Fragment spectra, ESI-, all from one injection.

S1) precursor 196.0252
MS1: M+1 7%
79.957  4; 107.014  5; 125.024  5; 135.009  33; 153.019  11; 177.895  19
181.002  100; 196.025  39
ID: Fragments: 153.019 C7H5O4-, 125.024 C6H5O3-. Likely formula C8H7NO5 ([M-H]-, ion C8H6NO5-). Class: Benzene and substituted derivatives. (p = 0.98). It comes off at 0.1 min. Collision energy 40.
Ranked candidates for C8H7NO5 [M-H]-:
  5-Nitrovanillin, COc1cc(C=O)cc([N+](=O)[O-])c1O, p=39%
  (4-hydroxy-3-methoxyphenyl)-nitromethanone, COc1cc(C(=O)[N+](=O)[O-])ccc1O, p=3%
  not listed, p=58%

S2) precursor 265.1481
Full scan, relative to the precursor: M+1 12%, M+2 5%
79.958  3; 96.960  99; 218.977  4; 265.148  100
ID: Likely formula C12H26O4S ([M-H]-, ion C12H25O4S-). Class: Organic sulfuric acids and derivatives. (p = 0.95). It comes off at 0.1 min. Collision energy 40.
Ranked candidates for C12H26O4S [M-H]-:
  Dodecyl sulfate, CCCCCCCCCCCCOS(=O)(=O)O, p=30%
  dodecan-5-yl hydrogen sulfate, CCCCCCCC(CCCC)OS(=O)(=O)O, p=6%
  dodecan-6-yl hydrogen sulfate, CCCCCCC(CCCCC)OS(=O)(=O)O, p=6%
  7-methylundecyl hydrogen sulfate, CCCCC(C)CCCCCCOS(=O)(=O)O, p=4%
  2-methylundecyl hydrogen sulfate, CCCCCCCCCC(C)COS(=O)(=O)O, p=4%
  not listed, p=50%

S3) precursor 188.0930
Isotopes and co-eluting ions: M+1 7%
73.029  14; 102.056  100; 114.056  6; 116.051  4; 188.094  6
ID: Composition C8H14NO4-; not identified further. Class: Carboxylic acids and derivatives. (p = 1.00). It comes off at 0.1 min. Collision energy 40.

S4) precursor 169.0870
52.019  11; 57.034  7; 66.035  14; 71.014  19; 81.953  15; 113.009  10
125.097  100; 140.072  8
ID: Peaks explained: 125.097 C8H13O-, 71.014 C3H3O2-. Likely formula C9H14O3 ([M-H]-, ion C9H13O3-). (p = 0.95). It comes off at 0.1 min. Collision energy 40.
Ranked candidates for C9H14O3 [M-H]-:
  CC(=O)C1CC(C(=O)O)C1(C)C, p=7%
  2,2-dimethyl-4-oxocyclohexane-1-carboxylic acid, CC1(C)CC(=O)CCC1C(=O)O, p=7%
  3,3-dimethyl-4-oxocyclohexane-1-carboxylic acid, CC1(C)CC(C(=O)O)CCC1=O, p=5%
  2,2-dimethyl-5-oxocyclohexane-1-carboxylic acid, CC1(C)CCC(=O)CC1C(=O)O, p=4%
  1-methyl-2-oxabicyclo[2.2.2]octane-3-carboxylic acid, CC12CCC(CC1)C(C(=O)O)O2, p=3%
  not listed, p=74%

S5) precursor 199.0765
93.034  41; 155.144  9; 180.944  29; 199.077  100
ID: Likely formula C13H12O2 ([M-H]-, ion C13H11O2-). (p = 0.90). It comes off at 0.2 min. Collision energy 40.
Ranked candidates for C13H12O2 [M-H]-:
  Bisphenol F, Oc1ccc(Cc2ccc(O)cc2)cc1, p=30%
  2,2'-Methylenediphenol, Oc1ccccc1Cc1ccccc1O, p=16%
  not listed, p=54%

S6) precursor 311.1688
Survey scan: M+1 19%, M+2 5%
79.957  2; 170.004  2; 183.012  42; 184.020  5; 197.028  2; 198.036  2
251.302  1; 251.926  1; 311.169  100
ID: Peaks explained: 197.028 C9H9O3S-, 183.012 C8H7O3S-. Likely formula C17H28O3S ([M-H]-, ion C17H27O3S-). Class: Benzene and substituted derivatives. (p = 0.99). It comes off at 0.2 min. Collision energy 40.
Ranked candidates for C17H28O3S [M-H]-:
  4-undecan-3-ylbenzenesulfonic acid, CCCCCCCCC(CC)c1ccc(S(=O)(=O)O)cc1, p=13%
  4-undecan-6-ylbenzenesulfonic acid, CCCCCC(CCCCC)c1ccc(S(=O)(=O)O)cc1, p=11%
  C11-LAS, CCCCCCC(CCCC)c1ccc(S(=O)(=O)O)cc1, p=7%
  4-undecan-2-ylbenzenesulfonic acid, CCCCCCCCCC(C)c1ccc(S(=O)(=O)O)cc1, p=7%
  not listed, p=62%

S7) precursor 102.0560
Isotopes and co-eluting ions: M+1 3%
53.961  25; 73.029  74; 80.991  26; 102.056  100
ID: Likely formula C4H9NO2 ([M-H]-, ion C4H8NO2-). (p = 0.92). It comes off at 0.2 min. Collision energy 40.
Ranked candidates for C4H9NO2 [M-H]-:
  3-aminoisobutanoic acid, CC(CN)C(=O)O, p=14%
  not listed, p=86%

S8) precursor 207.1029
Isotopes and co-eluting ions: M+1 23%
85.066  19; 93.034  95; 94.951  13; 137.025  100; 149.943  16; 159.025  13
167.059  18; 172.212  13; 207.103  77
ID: Peaks explained: 137.025 C7H5O3-, 93.034 C6H5O-. Likely formula C12H16O3 ([M-H]-, ion C12H15O3-). Class: Benzene and substituted derivatives. (p = 0.96). It comes off at 0.4 min. Collision energy 40.
Ranked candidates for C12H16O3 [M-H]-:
  Isoamyl salicylate, CC(C)CCOC(=O)c1ccccc1O, p=31%
  Amyl salicylate, CCCCCOC(=O)c1ccccc1O, p=21%
  2-methylbutyl 2-hydroxybenzoate, CCC(C)COC(=O)c1ccccc1O, p=4%
  not listed, p=44%

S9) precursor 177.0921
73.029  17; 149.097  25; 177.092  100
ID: Fragments: 149.097 C10H13O-, 73.029 C3H5O2-. Likely formula C11H14O2 ([M-H]-, ion C11H13O2-). (p = 0.98). It comes off at 0.5 min. Collision energy 40.
Ranked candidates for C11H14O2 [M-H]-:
  4-tert-Butylbenzoic acid, CC(C)(C)c1ccc(C(=O)O)cc1, p=12%
  3-tert-Butyl-2-hydroxybenzaldehyde, CC(C)(C)c1cccc(C=O)c1O, p=3%
  not listed, p=85%

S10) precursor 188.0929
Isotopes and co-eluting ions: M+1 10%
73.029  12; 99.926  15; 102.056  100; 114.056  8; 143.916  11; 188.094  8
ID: Composition C8H14NO4-; not identified further. Class: Carboxylic acids and derivatives. (p = 1.00). It comes off at 0.6 min. Collision energy 40.

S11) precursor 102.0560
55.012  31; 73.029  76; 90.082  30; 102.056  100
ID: Likely formula C4H9NO2 ([M-H]-, ion C4H8NO2-). (p = 0.92). It comes off at 0.8 min. Collision energy 40.
Ranked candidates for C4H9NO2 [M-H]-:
  3-aminoisobutanoic acid, CC(CN)C(=O)O, p=14%
  not listed, p=86%

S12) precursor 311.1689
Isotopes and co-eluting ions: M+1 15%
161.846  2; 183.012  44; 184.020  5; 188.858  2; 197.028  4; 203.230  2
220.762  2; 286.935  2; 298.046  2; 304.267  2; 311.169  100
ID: Peaks explained: 197.028 C9H9O3S-, 183.012 C8H7O3S-. Likely formula C17H28O3S ([M-H]-, ion C17H27O3S-). Class: Benzene and substituted derivatives. (p = 0.97). It comes off at 0.8 min. Collision energy 40.
Ranked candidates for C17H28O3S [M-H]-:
  4-undecan-3-ylbenzenesulfonic acid, CCCCCCCCC(CC)c1ccc(S(=O)(=O)O)cc1, p=13%
  4-undecan-6-ylbenzenesulfonic acid, CCCCCC(CCCCC)c1ccc(S(=O)(=O)O)cc1, p=11%
  C11-LAS, CCCCCCC(CCCC)c1ccc(S(=O)(=O)O)cc1, p=7%
  4-undecan-2-ylbenzenesulfonic acid, CCCCCCCCCC(C)c1ccc(S(=O)(=O)O)cc1, p=7%
  not listed, p=62%

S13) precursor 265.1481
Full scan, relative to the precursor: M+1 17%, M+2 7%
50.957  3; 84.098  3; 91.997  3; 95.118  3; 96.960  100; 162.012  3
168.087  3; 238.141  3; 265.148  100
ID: Likely formula C12H26O4S ([M-H]-, ion C12H25O4S-). Class: Organic sulfuric acids and derivatives. (p = 0.97). It comes off at 0.8 min. Collision energy 40.
Ranked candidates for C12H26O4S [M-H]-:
  Dodecyl sulfate, CCCCCCCCCCCCOS(=O)(=O)O, p=30%
  dodecan-5-yl hydrogen sulfate, CCCCCCCC(CCCC)OS(=O)(=O)O, p=5%
  dodecan-4-yl hydrogen sulfate, CCCCCCCCC(CCC)OS(=O)(=O)O, p=4%
  2-butyloctyl hydrogen sulfate, CCCCCCC(CCCC)COS(=O)(=O)O, p=3%
  not listed, p=58%

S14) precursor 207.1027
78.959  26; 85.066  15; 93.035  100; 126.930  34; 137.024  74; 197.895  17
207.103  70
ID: Assigned ions: 137.024 C7H5O3-, 93.035 C6H5O-, 85.066 C5H9O-. Likely formula C12H16O3 ([M-H]-, ion C12H15O3-). Class: Benzene and substituted derivatives. (p = 0.99). It comes off at 0.9 min. Collision energy 40.
Ranked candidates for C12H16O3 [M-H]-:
  Isoamyl salicylate, CC(C)CCOC(=O)c1ccccc1O, p=32%
  Amyl salicylate, CCCCCOC(=O)c1ccccc1O, p=21%
  2-methylbutyl 2-hydroxybenzoate, CCC(C)COC(=O)c1ccccc1O, p=4%
  not listed, p=43%

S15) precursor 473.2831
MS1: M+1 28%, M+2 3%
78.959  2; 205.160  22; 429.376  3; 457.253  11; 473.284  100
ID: Fragments: 205.160 C14H21O-, 78.959 O3P-. Likely formula C28H43O4P ([M-H]-, ion C28H42O4P-). (p = 0.98). It comes off at 1.2 min. Collision energy 40.
Ranked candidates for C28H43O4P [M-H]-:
  bis(2,4-ditert-butylphenyl) hydrogen phosphate, CC(C)(C)c1ccc(OP(=O)(O)Oc2ccc(C(C)(C)C)cc2C(C)(C)C)c(C(C)(C)C)c1, p=44%
  bis(3,5-ditert-butyl-4-hydroxyphenyl)phosphinic acid, CC(C)(C)c1cc(P(=O)(O)c2cc(C(C)(C)C)c(O)c(C(C)(C)C)c2)cc(C(C)(C)C)c1O, p=11%
  bis(3,5-ditert-butylphenyl) hydrogen phosphate, CC(C)(C)c1cc(OP(=O)(O)Oc2cc(C(C)(C)C)cc(C(C)(C)C)c2)cc(C(C)(C)C)c1, p=4%
  not listed, p=41%

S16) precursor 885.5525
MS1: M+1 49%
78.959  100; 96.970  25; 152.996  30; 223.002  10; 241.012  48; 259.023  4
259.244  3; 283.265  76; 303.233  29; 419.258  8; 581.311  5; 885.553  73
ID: [M-H]- of PI 18:0_20:4, C47H83O13P (rule-based lipid annotation). It comes off at 1.2 min. Collision energy 40.

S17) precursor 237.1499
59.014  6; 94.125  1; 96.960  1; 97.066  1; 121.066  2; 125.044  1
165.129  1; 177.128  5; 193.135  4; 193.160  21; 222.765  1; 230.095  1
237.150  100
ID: Fragments: 193.160 C13H21O-, 59.014 C2H3O2-. Composition C14H21O3-; not identified further. (p = 1.00). It comes off at 1.3 min. Collision energy 40.

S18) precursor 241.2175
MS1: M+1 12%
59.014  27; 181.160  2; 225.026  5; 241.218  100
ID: Assigned ions: 181.160 C12H21O-, 59.014 C2H3O2-. Likely formula C15H30O2 ([M-H]-, ion C15H29O2-). (p = 0.90). It comes off at 1.3 min. Collision energy 40.
Ranked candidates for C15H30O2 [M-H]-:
  Tridecyl acetate, CCCCCCCCCCCCCOC(C)=O, p=10%
  11-methyldodecyl acetate, CC(=O)OCCCCCCCCCCC(C)C, p=4%
  not listed, p=86%

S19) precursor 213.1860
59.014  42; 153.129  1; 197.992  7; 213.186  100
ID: Likely formula C13H26O2 ([M-H]-, ion C13H25O2-). (p = 1.00). It comes off at 1.3 min. Collision energy 40.

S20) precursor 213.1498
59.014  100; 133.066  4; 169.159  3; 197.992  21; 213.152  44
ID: Likely formula C12H22O3 ([M-H]-, ion C12H21O3-). (p = 0.97). It comes off at 1.3 min. Collision energy 40.

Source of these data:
Acquired on: Thermo Q Exactive HF-X Orbitrap
Preparation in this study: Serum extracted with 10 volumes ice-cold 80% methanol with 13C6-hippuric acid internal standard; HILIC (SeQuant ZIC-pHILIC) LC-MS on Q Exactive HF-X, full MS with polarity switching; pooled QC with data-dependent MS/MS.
Run details: method: negative ion data-dependent MS/MS; run type: pooled QC; chromatography: HILIC; SeQuant ZIC- pHILIC (150 x 2.1mm,5um); material: Blood (serum)
Project: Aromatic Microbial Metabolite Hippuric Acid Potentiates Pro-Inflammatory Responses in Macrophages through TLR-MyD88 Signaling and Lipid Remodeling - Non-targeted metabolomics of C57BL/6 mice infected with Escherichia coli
